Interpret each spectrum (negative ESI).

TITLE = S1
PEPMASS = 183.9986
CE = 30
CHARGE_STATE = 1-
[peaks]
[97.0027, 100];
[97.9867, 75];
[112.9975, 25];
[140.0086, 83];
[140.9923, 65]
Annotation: C5H2N3O5-; most likely C5H3N3O5 as [M-H]-. No structure assigned. Eluted at 4.4 min.
Annotated peaks: 97.0027 C3HN2O2- (loss of C2HNO3); 97.9867 C3NO3- (loss of C2H2N2O2); 112.9975 C3HN2O3- (loss of C2HNO2); 140.0086 C4H2N3O3- (loss of CO2); 140.9923 C4HN2O4- (loss of HNCO)
Ranked candidates for C5H3N3O5 [M-H]-: O=C=NC1(O)C(=O)NC(=O)NC1=O (in silico), p=7%; O=C1NC(=O)C2(N1)OC(=O)NC2=O (in silico), p=3%; something else, p=90%

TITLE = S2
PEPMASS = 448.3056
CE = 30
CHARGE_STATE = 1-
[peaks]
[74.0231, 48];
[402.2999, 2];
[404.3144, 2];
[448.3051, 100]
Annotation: The ion is C26H42NO5-. Likely class: Steroids and steroid derivatives. Eluted at 4.4 min.
Annotated peaks: 74.0231 C2H4NO2-; 402.2999 C25H40NO3- (loss of CH2O2); 448.3051 C26H42NO5- precursor

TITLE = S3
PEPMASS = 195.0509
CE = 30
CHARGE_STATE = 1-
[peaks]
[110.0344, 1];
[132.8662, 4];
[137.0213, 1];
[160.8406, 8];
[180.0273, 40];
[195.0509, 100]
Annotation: The ion is C7H7N4O3-. Likely class: Imidazopyrimidines. Eluted at 4.4 min.

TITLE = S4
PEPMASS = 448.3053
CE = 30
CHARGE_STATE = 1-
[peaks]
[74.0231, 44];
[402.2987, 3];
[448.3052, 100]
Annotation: The ion is C26H42NO5-. Likely class: Steroids and steroid derivatives. Eluted at 4.5 min.
Annotated peaks: 74.0231 C2H4NO2-; 402.2987 C25H40NO3- (loss of CH2O2); 448.3052 C26H42NO5- precursor

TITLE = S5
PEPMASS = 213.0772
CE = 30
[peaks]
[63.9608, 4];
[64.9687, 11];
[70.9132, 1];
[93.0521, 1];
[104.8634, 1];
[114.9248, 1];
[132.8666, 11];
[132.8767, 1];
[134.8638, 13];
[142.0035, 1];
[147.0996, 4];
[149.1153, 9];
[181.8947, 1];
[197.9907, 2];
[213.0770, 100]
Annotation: Not annotated. Eluted at 4.5 min.

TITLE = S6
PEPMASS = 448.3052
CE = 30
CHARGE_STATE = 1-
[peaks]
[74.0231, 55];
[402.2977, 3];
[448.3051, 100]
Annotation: The ion is C26H42NO5-. Likely class: Steroids and steroid derivatives. Eluted at 4.5 min.
Annotated peaks: 74.0231 C2H4NO2-; 402.2977 C25H40NO3- (loss of CH2O2); 448.3051 C26H42NO5- precursor

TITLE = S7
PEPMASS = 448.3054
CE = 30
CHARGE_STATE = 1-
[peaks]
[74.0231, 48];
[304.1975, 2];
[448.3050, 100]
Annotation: The ion is C26H42NO5-. Likely class: Steroids and steroid derivatives. Eluted at 4.6 min.
Annotated peaks: 74.0231 C2H4NO2-; 448.3050 C26H42NO5- precursor

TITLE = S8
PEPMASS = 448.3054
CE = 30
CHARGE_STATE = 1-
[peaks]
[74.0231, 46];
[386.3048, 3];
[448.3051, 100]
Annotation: The ion is C26H42NO5-. Likely class: Steroids and steroid derivatives. Eluted at 4.7 min.
Annotated peaks: 74.0231 C2H4NO2-; 386.3048 C25H40NO2- (loss of CH2O3); 448.3051 C26H42NO5- precursor

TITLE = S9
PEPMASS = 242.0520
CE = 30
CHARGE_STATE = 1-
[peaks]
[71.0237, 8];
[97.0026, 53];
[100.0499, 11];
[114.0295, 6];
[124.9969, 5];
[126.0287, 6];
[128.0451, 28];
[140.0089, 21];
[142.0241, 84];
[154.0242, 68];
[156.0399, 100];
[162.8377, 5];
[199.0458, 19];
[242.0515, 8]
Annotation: Best ion formula, uncertain: C7H8N5O5-. Eluted at 4.7 min.
Annotated peaks: 71.0237 C2H3N2O- (loss of C5H5N3O4); 97.0026 C3HN2O2- (loss of C4H7N3O3); 100.0499 C3H6N3O- (loss of C4H2N2O4); 114.0295 C3H4N3O2- (loss of C4H4N2O3); 124.9969 C4HN2O3- (loss of C3H7N3O2); 126.0287 C4H4N3O2- (loss of C3H4N2O3); 128.0451 C4H6N3O2- (loss of C3H2N2O3); 140.0089 C4H2N3O3- (loss of C3H6N2O2); 142.0241 C4H4N3O3- (loss of C3H4N2O2); 154.0242 C5H4N3O3- (loss of C2H4N2O2); 156.0399 C5H6N3O3- (loss of C2H2N2O2); 199.0458 C6H7N4O4- (loss of HNCO); 242.0515 C7H8N5O5- precursor

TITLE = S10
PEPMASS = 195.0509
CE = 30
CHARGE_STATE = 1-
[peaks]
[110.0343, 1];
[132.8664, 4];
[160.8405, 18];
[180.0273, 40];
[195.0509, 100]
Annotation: C7H7N4O3-; most likely C7H8N4O3 as [M-H]-. No structure assigned. Eluted at 4.7 min.
Ranked candidates for C7H8N4O3 [M-H]-: 1,7-dimethyluric acid, Cn1c(=O)[nH]c2[nH]c(=O)n(C)c2c1=O, p=36%; 1,3-dimethyluric acid, Cn1c(=O)c2[nH]c(=O)[nH]c2n(C)c1=O, p=13%; 6,8-dihydroxy-3,7-dimethylpurin-2-one, Cn1c(=O)[nH]c(=O)c2c1[nH]c(=O)n2C, p=7%; something else, p=44%

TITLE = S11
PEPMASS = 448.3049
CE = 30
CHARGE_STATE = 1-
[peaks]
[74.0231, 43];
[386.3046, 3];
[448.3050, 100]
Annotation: The ion is C26H42NO5-. Likely class: Steroids and steroid derivatives. Possibly formed in the source. Eluted at 4.8 min.
Annotated peaks: 74.0231 C2H4NO2-; 386.3046 C25H40NO2- (loss of CH2O3); 448.3050 C26H42NO5- precursor

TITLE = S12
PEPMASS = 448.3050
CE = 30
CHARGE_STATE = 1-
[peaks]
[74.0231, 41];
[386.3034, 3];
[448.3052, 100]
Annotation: The ion is C26H42NO5-. Likely class: Steroids and steroid derivatives. Possibly formed in the source. Eluted at 4.8 min.
Annotated peaks: 74.0231 C2H4NO2-; 386.3034 C25H40NO2- (loss of CH2O3); 448.3052 C26H42NO5- precursor

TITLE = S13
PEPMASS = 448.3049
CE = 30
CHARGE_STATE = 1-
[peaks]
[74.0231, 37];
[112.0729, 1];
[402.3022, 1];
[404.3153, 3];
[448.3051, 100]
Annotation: [M-H]- of C26H43NO5: Glycoursodeoxycholic acid, CC(CCC(=O)NCC(=O)O)C1CCC2C3C(O)CC4CC(O)CCC4(C)C3CCC12C, or an isomer much like it. Likely class: Steroids and steroid derivatives. Eluted at 5.0 min.
Annotated peaks: 74.0231 C2H4NO2-; 404.3153 C25H42NO3- (loss of CO2); 448.3051 C26H42NO5- precursor
Ranked candidates for C26H43NO5 [M-H]-: glycodeoxycholic acid, CC(CCC(=O)NCC(=O)O)C1CCC2C3CCC4CC(O)CCC4(C)C3CC(O)C12C, p=30%; Glycoursodeoxycholic acid, CC(CCC(=O)NCC(=O)O)C1CCC2C3C(O)CC4CC(O)CCC4(C)C3CCC12C, p=14%; Glycohyodeoxycholic acid, CC(CCC(=O)NCC(=O)O)C1CCC2C3CC(O)C4CC(O)CCC4(C)C3CCC12C, p=7%; something else, p=49%

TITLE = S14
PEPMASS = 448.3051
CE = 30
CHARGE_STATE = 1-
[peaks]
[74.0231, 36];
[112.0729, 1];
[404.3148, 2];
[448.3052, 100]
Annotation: The ion is C26H42NO5-. Likely class: Steroids and steroid derivatives. Eluted at 5.0 min.
Annotated peaks: 74.0231 C2H4NO2-; 404.3148 C25H42NO3- (loss of CO2); 448.3052 C26H42NO5- precursor

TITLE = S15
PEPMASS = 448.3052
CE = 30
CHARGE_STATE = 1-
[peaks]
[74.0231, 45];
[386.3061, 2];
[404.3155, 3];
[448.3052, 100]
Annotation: The ion is C26H42NO5-. Likely class: Steroids and steroid derivatives. Eluted at 5.1 min.
Annotated peaks: 74.0231 C2H4NO2-; 404.3155 C25H42NO3- (loss of CO2); 448.3052 C26H42NO5- precursor

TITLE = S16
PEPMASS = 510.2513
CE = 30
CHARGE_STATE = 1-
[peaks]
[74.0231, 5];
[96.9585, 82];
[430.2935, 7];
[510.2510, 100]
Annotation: C26H40NO7S-; most likely C26H41NO7S as [M-H]-. No structure assigned. Likely class: Steroids and steroid derivatives. Eluted at 5.1 min.
Annotated peaks: 74.0231 C2H4NO2-; 96.9585 HO4S-; 430.2935 C26H40NO4- (loss of SO3); 510.2510 C26H40NO7S- precursor
Ranked candidates for C26H41NO7S [M-H]-: CC(CCC(=O)NCC(=O)O)C1CCC2C3CC=C4CC(OS(=O)(=O)O)CCC4(C)C3CCC12C, p=49%; something else, p=51%

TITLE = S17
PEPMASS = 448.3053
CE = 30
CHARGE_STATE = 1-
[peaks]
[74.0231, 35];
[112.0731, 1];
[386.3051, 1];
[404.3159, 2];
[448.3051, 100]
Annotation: The ion is C26H42NO5-. Likely class: Steroids and steroid derivatives. Possibly formed in the source. Eluted at 5.1 min.
Annotated peaks: 74.0231 C2H4NO2-; 404.3159 C25H42NO3- (loss of CO2); 448.3051 C26H42NO5- precursor

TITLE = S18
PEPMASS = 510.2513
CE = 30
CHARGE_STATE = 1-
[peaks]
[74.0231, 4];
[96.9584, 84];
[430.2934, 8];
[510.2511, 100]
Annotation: C26H40NO7S-; most likely C26H41NO7S as [M-H]-. No structure assigned. Likely class: Steroids and steroid derivatives. Eluted at 5.2 min.
Annotated peaks: 74.0231 C2H4NO2-; 96.9584 HO4S-; 430.2934 C26H40NO4- (loss of SO3); 510.2511 C26H40NO7S- precursor
Ranked candidates for C26H41NO7S [M-H]-: CC(CCC(=O)NCC(=O)O)C1CCC2C3CC=C4CC(OS(=O)(=O)O)CCC4(C)C3CCC12C, p=49%; something else, p=51%

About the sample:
Sample origin: Homo sapiens
MS platform: Thermo Q Exactive Plus Orbitrap
Preparation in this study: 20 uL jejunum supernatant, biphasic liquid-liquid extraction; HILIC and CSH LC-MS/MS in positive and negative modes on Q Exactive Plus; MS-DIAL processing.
Time: time point 20
Method: HILIC, negative mode
Material: jejunum lumen supernatant
Run details: factor: Time point 20
Study: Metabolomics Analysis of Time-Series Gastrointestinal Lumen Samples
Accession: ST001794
